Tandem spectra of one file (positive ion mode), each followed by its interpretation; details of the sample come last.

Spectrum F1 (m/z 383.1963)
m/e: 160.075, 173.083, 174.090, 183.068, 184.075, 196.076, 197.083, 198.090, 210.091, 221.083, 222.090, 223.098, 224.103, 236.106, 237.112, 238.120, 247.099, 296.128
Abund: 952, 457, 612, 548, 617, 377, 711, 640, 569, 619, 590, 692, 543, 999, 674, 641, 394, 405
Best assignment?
[M+H]+, C22H26N2O4, CC=C1CN2CCC34c5cc(O)ccc5N(C)C35OCC4(C(=O)OC)C1CC25, Akuammine [level 2]. Class: Alkaloids and derivatives / Corynanthean-type alkaloids.
Assigned peaks: 160.075 = C10H10NO+ | 174.090 = C11H12NO+ | 184.075 = C12H10NO+ | 196.076 = C13H10NO+ | 198.090 = C13H12NO+ | 210.091 = C14H12NO+ | 222.090 = C15H12NO+ | 223.098 = C12H15O4+ | 236.106 = C16H14NO+ | 237.112 = C13H17O4+ | 296.128 = C18H18NO3+

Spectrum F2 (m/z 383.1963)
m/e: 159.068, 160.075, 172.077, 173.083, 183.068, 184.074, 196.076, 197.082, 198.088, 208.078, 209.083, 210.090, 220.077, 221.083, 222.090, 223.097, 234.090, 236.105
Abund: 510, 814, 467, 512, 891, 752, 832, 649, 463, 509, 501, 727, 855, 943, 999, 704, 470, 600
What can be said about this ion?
[M+H]+, C22H26N2O4, CC=C1CN2CCC34c5cc(O)ccc5N(C)C35OCC4(C(=O)OC)C1CC25, Akuammine [level 2]. Class: Alkaloids and derivatives / Corynanthean-type alkaloids.
Assigned peaks: 160.075 = C10H10NO+ | 172.077 = C11H10NO+ | 184.074 = C12H10NO+ | 196.076 = C13H10NO+ | 197.082 = C10H13O4+ | 210.090 = C14H12NO+ | 220.077 = C15H10NO+ | 222.090 = C15H12NO+ | 223.097 = C12H15O4+ | 234.090 = C16H12NO+ | 236.105 = C16H14NO+

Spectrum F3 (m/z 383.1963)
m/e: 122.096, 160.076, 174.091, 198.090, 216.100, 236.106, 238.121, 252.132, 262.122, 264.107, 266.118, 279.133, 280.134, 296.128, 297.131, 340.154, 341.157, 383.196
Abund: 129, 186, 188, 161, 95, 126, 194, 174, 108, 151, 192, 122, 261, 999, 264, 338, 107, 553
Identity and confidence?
Neutral formula C22H26N2O4 ([M+H]+); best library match Akuammine, SMILES CC=C1CN2CCC34c5cc(O)ccc5N(C)C35OCC4(C(=O)OC)C1CC25. Stereochemistry is not determined.
Assigned peaks: 122.096 = C8H12N+ | 160.076 = C10H10NO+ | 174.091 = C11H12NO+ | 198.090 = C13H12NO+ | 216.100 = C13H14NO2+ | 236.106 = C16H14NO+ | 238.121 = C16H16NO+ | 262.122 = C18H16NO+ | 266.118 = C17H16NO2+ | 279.133 = C14H19N2O4+ | 280.134 = C18H18NO2+ | 296.128 = C18H18NO3+ | 340.154 = C20H22NO4+ | 383.196 = C22H27N2O4+ precursor

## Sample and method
Material: standard: Akuammine
Extract: methanol
Run type: standard
Method: Agilent 6530 ESI-Q-TOF positive mode, C18, MS/MS 30/50/70 eV
Dataset: MetaboLights MTBLS142 - GNPS Collected tandem mass spectrometry data on monoterpene indole alkaloids from natural product chemistry research
Accession: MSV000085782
